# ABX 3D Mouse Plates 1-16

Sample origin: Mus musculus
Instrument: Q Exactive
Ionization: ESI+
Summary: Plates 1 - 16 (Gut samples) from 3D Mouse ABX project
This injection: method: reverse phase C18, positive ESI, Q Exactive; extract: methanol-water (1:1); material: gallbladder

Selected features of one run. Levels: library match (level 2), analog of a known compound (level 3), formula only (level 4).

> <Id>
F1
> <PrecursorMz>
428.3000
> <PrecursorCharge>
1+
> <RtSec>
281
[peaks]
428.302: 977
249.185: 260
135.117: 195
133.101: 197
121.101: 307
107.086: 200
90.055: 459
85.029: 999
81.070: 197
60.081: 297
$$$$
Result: Level 3: CAR 16:2;O2 | C23H41NO6 | [M+H]+. Only the carbons, unsaturation and extra oxygens of the chain are known.
Peak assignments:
428.302 = precursor
249.185 = C16H25O2+
135.117 = C10H15+
133.101 = C10H13+
121.101 = C9H13+
107.086 = C8H11+
90.055 = C3H8NO2+
85.029 = C4H5O2+
81.070 = C6H9+
60.081 = C3H10N+

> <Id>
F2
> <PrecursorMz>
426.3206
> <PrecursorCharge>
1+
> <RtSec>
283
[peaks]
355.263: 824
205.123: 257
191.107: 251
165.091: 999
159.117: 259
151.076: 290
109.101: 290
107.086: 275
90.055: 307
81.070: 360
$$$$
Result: The ion is C24H44NO5+.
Peak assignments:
355.263 = C24H35O2+ (H9NO3 lost)
205.123 = C13H17O2+
191.107 = C12H15O2+
165.091 = C10H13O2+
159.117 = C12H15+
151.076 = C9H11O2+
109.101 = C8H13+
107.086 = C8H11+
81.070 = C6H9+

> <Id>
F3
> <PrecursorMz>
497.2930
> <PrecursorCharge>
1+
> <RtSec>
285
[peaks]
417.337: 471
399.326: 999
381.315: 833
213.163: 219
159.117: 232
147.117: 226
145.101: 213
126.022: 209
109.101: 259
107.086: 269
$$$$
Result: The ion is C27H45O6S+.
Peak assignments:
417.337 = C27H45O3+ (SO3 lost)
399.326 = C27H43O2+ (H2O4S lost)
213.163 = C16H21+
159.117 = C12H15+
147.117 = C11H15+
145.101 = C11H13+
109.101 = C8H13+
107.086 = C8H11+

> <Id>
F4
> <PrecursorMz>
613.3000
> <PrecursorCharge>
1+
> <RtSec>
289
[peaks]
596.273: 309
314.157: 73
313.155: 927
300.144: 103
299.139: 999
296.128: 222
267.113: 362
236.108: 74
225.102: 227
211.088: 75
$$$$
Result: C35H41N4O6+; most likely C35H40N4O6 as [M+H]+. No structure assigned.
Ranked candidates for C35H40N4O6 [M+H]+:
C=CC1=C(C)C(=Cc2[nH]c(CC3N=C(C=C4NC(=O)C(C)=C4C=C)C(C)=C3CCC(=O)OC)c(CCC(=O)OC)c2C)NC1=O (in silico) (13%)
other (87%)
Peak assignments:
313.155 = C18H21N2O3+
299.139 = C17H19N2O3+
296.128 = C18H18NO3+
267.113 = C16H15N2O2+
236.108 = C16H14NO+
225.102 = C14H13N2O+

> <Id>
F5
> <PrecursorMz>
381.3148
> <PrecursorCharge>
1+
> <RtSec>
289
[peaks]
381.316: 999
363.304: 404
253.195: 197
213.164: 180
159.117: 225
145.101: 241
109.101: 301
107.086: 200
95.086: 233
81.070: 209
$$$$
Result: Level 3: related to the [M+H-H2O]+ ion of 24-oxocholesterol (LMST01010133), CC(C)C(=O)CCC(C)C1CCC2C3CC=C4CC(O)CCC4(C)C3CCC12C, with -H2 (-2.0157 Da). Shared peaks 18, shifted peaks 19. Ion formula C27H41O+. The link is tentative.
Peak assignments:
381.316 = precursor
363.304 = C27H39+ (H2O lost)
253.195 = C19H25+
213.164 = C16H21+
159.117 = C12H15+
145.101 = C11H13+
109.101 = C8H13+
107.086 = C8H11+
95.086 = C7H11+
81.070 = C6H9+

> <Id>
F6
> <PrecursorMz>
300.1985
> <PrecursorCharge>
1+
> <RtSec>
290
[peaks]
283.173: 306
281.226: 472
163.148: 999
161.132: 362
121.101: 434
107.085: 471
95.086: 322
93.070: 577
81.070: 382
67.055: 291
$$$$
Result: The ion is C16H30NO2S+.
Peak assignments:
283.173 = C16H27O2S+ (NH3 lost)
163.148 = C12H19+
161.132 = C12H17+
121.101 = C9H13+
107.085 = C8H11+
95.086 = C7H11+
93.070 = C7H9+
81.070 = C6H9+
67.055 = C5H7+

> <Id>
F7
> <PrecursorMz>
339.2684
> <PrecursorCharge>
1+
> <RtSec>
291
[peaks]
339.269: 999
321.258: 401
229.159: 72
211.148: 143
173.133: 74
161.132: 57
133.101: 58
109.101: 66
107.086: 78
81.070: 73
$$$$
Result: Best ion formula, uncertain: C24H35O+.
Peak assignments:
339.269 = precursor
321.258 = C24H33+ (H2O lost)
229.159 = C16H21O+
211.148 = C16H19+
173.133 = C13H17+
161.132 = C12H17+
133.101 = C10H13+
109.101 = C8H13+
107.086 = C8H11+
81.070 = C6H9+

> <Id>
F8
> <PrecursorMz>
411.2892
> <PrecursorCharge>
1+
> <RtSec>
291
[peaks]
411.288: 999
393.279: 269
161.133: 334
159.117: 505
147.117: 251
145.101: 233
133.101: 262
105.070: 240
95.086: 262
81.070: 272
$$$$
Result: The ion is C27H39O3+.
Peak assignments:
411.288 = precursor
393.279 = C27H37O2+ (H2O lost)
161.133 = C12H17+
159.117 = C12H15+
147.117 = C11H15+
145.101 = C11H13+
133.101 = C10H13+
105.070 = C8H9+
95.086 = C7H11+
81.070 = C6H9+

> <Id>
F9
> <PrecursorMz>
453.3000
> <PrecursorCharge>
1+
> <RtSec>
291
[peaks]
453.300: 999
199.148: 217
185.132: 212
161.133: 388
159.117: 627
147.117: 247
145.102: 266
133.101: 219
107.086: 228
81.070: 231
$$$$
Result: Best ion formula, uncertain: C29H41O4+. This ion alone may not settle the call.
Peak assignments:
453.300 = precursor
199.148 = C15H19+
185.132 = C14H17+
161.133 = C12H17+
159.117 = C12H15+
147.117 = C11H15+
145.102 = C11H13+
133.101 = C10H13+
107.086 = C8H11+
81.070 = C6H9+

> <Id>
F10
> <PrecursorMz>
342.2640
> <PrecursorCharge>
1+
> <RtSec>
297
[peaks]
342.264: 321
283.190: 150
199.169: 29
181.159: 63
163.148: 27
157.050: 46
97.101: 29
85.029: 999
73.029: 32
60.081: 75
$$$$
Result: Lipid: CAR 12:1 (C19H35NO4, [M+H]+).
Peak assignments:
342.264 = precursor
283.190 = C16H27O4+ (C3H9N lost)
181.159 = C12H21O+
157.050 = C7H9O4+
85.029 = C4H5O2+
60.081 = C3H10N+

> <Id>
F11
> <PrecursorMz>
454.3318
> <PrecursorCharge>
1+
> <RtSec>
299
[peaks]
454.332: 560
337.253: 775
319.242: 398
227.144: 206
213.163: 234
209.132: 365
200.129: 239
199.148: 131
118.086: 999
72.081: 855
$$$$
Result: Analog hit: Val-UDCA | CC(C)C(NC(=O)CCC(C)C1CCC2C3C(O)CC4CC(O)CCC4(C)C3CCC12C)C(=O)O | [M+H-2H2O]+ | delta -2.0157 | -H2. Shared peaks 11, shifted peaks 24. Ion formula C29H44NO3+. Treat the relationship as a lead only.
Peak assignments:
454.332 = precursor
337.253 = C24H33O+
319.242 = C24H31+
227.144 = C16H19O+
213.163 = C16H21+
209.132 = C16H17+
200.129 = C10H18NO3+
199.148 = C15H19+
118.086 = C5H12NO2+

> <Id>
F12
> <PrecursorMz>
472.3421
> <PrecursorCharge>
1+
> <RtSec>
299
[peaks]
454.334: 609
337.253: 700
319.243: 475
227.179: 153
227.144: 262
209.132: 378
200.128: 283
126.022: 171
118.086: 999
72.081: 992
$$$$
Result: The ion is C29H46NO4+. Likely class: Steroids and steroid derivatives.
Peak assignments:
337.253 = C24H33O+
227.179 = C17H23+
227.144 = C16H19O+
209.132 = C16H17+
200.128 = C10H18NO3+
118.086 = C5H12NO2+
72.081 = C4H10N+

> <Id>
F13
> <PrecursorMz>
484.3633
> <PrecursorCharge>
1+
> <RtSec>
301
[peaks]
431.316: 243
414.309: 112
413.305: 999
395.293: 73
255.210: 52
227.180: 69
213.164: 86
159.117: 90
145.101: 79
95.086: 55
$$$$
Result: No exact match. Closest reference: trihydroxycholestanoic acid, CC(CCCC(C)C1CCC2C3C(O)CC4CC(O)CCC4(C)C3CC(O)C12C)C(=O)O ([M+NH4]+ 468.3684), shifted by +15.9949 (+O). 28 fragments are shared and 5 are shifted. That gives C27H46O6 ([M+NH4]+). Most simply an extra oxygen (hydroxylated or oxidized form), position undetermined.
Peak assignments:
431.316 = C27H43O4+ (2 H2O + NH3 lost)
413.305 = C27H41O3+ (H9NO3 lost)
255.210 = C19H27+
227.180 = C17H23+
213.164 = C16H21+
159.117 = C12H15+
145.101 = C11H13+
95.086 = C7H11+

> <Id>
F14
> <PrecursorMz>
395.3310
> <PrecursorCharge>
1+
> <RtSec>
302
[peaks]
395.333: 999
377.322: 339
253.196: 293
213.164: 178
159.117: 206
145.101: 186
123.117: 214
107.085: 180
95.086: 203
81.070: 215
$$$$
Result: The ion is C28H43O+. Likely class: Steroids and steroid derivatives.
Peak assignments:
395.333 = precursor
377.322 = C28H41+ (H2O lost)
253.196 = C19H25+
213.164 = C16H21+
159.117 = C12H15+
145.101 = C11H13+
123.117 = C9H15+
107.085 = C8H11+
95.086 = C7H11+
81.070 = C6H9+

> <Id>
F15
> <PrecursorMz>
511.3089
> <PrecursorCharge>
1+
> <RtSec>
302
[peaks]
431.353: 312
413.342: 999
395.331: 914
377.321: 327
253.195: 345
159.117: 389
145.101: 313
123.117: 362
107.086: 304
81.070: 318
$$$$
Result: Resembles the [M+H-2H2O]+ spectrum of a known compound (CC(CCC(CCO)OS(=O)(=O)O)C1CCC2C3C(O)CC4CC(O)CCC4(C)C3CC(O)C12C, m/z 483.2775); the precursor differs by +C2H4. 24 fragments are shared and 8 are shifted. That gives C28H47O6S+. The link is tentative.
Peak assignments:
431.353 = C28H47O3+ (SO3 lost)
413.342 = C28H45O2+ (H2O4S lost)
253.195 = C19H25+
159.117 = C12H15+
145.101 = C11H13+
123.117 = C9H15+
107.086 = C8H11+

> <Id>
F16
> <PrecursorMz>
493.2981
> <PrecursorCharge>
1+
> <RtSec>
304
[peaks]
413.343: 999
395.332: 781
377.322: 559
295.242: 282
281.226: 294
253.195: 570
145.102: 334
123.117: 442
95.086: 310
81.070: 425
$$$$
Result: Best ion formula, uncertain: C28H45O5S+.
Peak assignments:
413.343 = C28H45O2+ (SO3 lost)
395.332 = C28H43O+ (H2O4S lost)
295.242 = C22H31+
281.226 = C21H29+
253.195 = C19H25+
145.102 = C11H13+
123.117 = C9H15+
95.086 = C7H11+
81.070 = C6H9+

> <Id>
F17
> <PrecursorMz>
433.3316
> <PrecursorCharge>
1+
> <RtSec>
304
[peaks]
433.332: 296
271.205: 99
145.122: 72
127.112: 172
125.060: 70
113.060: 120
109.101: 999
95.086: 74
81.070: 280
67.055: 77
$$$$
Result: The ion is C27H45O4+.
Peak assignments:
433.332 = precursor
271.205 = C19H27O+
145.122 = C8H17O2+
127.112 = C8H15O+
125.060 = C7H9O2+
113.060 = C6H9O2+
109.101 = C8H13+
95.086 = C7H11+
81.070 = C6H9+
67.055 = C5H7+

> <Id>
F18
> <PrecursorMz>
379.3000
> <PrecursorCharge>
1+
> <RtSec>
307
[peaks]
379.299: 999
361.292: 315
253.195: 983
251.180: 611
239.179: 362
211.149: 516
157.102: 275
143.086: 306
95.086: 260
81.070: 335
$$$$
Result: The ion is C27H39O+. Likely class: Steroids and steroid derivatives.
Peak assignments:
379.299 = precursor
253.195 = C19H25+
251.180 = C19H23+
239.179 = C18H23+
211.149 = C16H19+
157.102 = C12H13+
143.086 = C11H11+
95.086 = C7H11+
81.070 = C6H9+

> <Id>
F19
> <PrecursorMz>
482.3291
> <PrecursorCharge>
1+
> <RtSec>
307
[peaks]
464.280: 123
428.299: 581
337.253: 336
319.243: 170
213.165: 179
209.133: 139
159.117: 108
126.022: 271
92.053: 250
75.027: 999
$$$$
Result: C27H48NO4S+; most likely C27H47NO4S as [M+H]+. No structure assigned. Likely class: Steroids and steroid derivatives.
Ranked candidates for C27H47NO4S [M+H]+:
CSCCNC(=O)CCC(C)C1CCC2C3C(O)CC4CC(O)CCC4(C)C3CC(O)C12C (47%)
CSCCNC(=O)CCC(C)C1CCC2C3C(O)C(O)C4CC(O)CCC4(C)C3CCC12C (17%)
other (36%)
Peak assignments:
428.299 = C27H42NOS+ (3 H2O lost)
337.253 = C24H33O+
319.243 = C24H31+
213.165 = C16H21+
209.133 = C16H17+
159.117 = C12H15+
126.022 = C2H8NO3S+
92.053 = C3H10NS+
75.027 = C3H7S+

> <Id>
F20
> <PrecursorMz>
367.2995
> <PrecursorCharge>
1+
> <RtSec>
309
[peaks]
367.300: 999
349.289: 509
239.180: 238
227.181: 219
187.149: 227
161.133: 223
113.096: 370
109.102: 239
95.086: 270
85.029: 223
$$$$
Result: The ion is C26H39O+.
Peak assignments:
367.300 = precursor
349.289 = C26H37+ (H2O lost)
239.180 = C18H23+
187.149 = C14H19+
161.133 = C12H17+
113.096 = C7H13O+
109.102 = C8H13+
95.086 = C7H11+

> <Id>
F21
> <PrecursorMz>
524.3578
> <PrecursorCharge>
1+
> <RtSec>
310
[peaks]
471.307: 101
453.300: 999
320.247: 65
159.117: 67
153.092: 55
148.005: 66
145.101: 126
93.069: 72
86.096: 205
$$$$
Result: The ion is C29H50NO7+.
Peak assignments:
453.300 = C29H41O4+ (H9NO3 lost)
159.117 = C12H15+
153.092 = C9H13O2+
145.101 = C11H13+
93.069 = C7H9+

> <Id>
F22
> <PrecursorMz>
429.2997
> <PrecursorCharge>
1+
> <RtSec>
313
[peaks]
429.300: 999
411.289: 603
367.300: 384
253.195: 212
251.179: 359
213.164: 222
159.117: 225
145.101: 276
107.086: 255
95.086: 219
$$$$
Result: Level 3: related to the [M+H-2H2O]+ ion of Varanic acid, CC(CCC(O)C(C)C(=O)O)C1CCC2C3C(O)CC4CC(O)CCC4(C)C3CC(O)C12C, with -H2 (-2.0157 Da). (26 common, 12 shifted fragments) That gives C27H41O4+. The scaffold is a hypothesis.
Peak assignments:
429.300 = precursor
411.289 = C27H39O3+ (H2O lost)
367.300 = C26H39O+ (CH2O3 lost)
253.195 = C19H25+
251.179 = C19H23+
213.164 = C16H21+
159.117 = C12H15+
145.101 = C11H13+
107.086 = C8H11+

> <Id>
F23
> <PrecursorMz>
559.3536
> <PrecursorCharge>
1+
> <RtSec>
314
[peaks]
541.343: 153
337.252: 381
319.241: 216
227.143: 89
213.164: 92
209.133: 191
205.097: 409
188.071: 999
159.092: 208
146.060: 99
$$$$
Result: The ion is C35H47N2O4+. Likely class: Steroids and steroid derivatives.
Peak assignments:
541.343 = C35H45N2O3+ (H2O lost)
337.252 = C24H33O+
319.241 = C24H31+
227.143 = C16H19O+
213.164 = C16H21+
209.133 = C16H17+
205.097 = C11H13N2O2+
188.071 = C11H10NO2+
159.092 = C10H11N2+
146.060 = C9H8NO+

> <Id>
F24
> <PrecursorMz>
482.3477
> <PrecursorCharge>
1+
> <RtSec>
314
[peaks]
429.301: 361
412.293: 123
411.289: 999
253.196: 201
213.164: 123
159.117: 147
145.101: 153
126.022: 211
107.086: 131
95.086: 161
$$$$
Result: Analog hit: trihydroxycholestanoic acid | CC(CCCC(C)C1CCC2C3C(O)CC4CC(O)CCC4(C)C3CC(O)C12C)C(=O)O | [M+NH4]+ | delta +13.9793 | +O -H2. (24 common, 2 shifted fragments) Ion C27H48NO6+, neutral C27H44O6. The formula is firmer than the structure.
Peak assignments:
429.301 = C27H41O4+ (2 H2O + NH3 lost)
411.289 = C27H39O3+ (H9NO3 lost)
253.196 = C19H25+
213.164 = C16H21+
159.117 = C12H15+
145.101 = C11H13+
107.086 = C8H11+
95.086 = C7H11+

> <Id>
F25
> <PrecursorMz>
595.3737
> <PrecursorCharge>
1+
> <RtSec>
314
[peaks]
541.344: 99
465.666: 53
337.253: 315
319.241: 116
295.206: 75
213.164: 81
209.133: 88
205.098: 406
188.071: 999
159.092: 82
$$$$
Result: C35H51N2O6+; most likely C35H50N2O6 as [M+H]+. No structure assigned.
Peak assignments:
541.344 = C35H45N2O3+ (3 H2O lost)
337.253 = C24H33O+
319.241 = C24H31+
295.206 = C21H27O+
213.164 = C16H21+
209.133 = C16H17+
205.098 = C11H13N2O2+
188.071 = C11H10NO2+
159.092 = C10H11N2+

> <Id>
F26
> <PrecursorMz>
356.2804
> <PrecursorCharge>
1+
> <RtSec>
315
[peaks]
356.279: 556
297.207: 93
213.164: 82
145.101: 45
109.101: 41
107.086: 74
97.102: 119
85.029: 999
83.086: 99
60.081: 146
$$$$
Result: CAR 13:1, C20H37NO4, [M+H]+; acylcarnitine by its class-specific fragments. Double-bond position and branching are not determined.
Peak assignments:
356.279 = precursor
297.207 = C17H29O4+ (C3H9N lost)
145.101 = C11H13+
109.101 = C8H13+
107.086 = C8H11+
97.102 = C7H13+
85.029 = C4H5O2+
83.086 = C6H11+
60.081 = C3H10N+

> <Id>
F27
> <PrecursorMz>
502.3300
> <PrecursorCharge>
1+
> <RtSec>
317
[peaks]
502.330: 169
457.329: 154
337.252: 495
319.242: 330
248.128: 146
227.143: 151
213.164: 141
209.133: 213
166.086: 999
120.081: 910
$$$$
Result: Level 3: related to the [M+H-2H2O]+ ion of Phenylalanine conjugated chenodeoxycholic acid, CC(CCC(=O)NC(Cc1ccccc1)C(=O)O)C1CCC2C3C(O)CC4CC(O)CCC4(C)C3CCC12C, with -H2 (-2.0157 Da). (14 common, 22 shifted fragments) Ion formula C33H44NO3+. The scaffold is a hypothesis.
Peak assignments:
502.330 = precursor
337.252 = C24H33O+
319.242 = C24H31+
248.128 = C14H18NO3+
227.143 = C16H19O+
213.164 = C16H21+
209.133 = C16H17+
166.086 = C9H12NO2+
120.081 = C8H10N+

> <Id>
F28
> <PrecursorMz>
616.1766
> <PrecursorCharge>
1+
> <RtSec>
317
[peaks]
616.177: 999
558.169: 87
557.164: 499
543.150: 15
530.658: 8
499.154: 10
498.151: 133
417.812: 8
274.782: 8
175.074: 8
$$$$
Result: Unknown.

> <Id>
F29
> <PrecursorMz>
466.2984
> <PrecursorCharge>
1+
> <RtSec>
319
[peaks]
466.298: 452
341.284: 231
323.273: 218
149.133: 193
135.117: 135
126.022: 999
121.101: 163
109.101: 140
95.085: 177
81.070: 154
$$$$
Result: [M+H-H2O]+ of Taurolithocholic acid (C26H45NO5S); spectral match. CC(CCC(=O)NCCS(=O)(=O)O)C1CCC2C3CCC4CC(O)CCC4(C)C3CCC12C Could also be (((7b)-7-hydroxy-24-oxocholan-24-yl)amino)ethanesulfonic acid (CC(CCC(=O)NCCS(=O)(=O)O)C1CCC2C3C(O)CC4CCCCC4(C)C3CCC12C).
Peak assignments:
466.298 = precursor
341.284 = C24H37O+
323.273 = C24H35+
149.133 = C11H17+
135.117 = C10H15+
126.022 = C2H8NO3S+
121.101 = C9H13+
109.101 = C8H13+
95.085 = C7H11+
81.070 = C6H9+

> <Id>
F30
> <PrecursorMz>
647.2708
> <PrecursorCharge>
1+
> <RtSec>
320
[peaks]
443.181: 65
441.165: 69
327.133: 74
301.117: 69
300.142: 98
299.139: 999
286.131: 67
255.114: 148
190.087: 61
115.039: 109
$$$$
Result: No annotation.
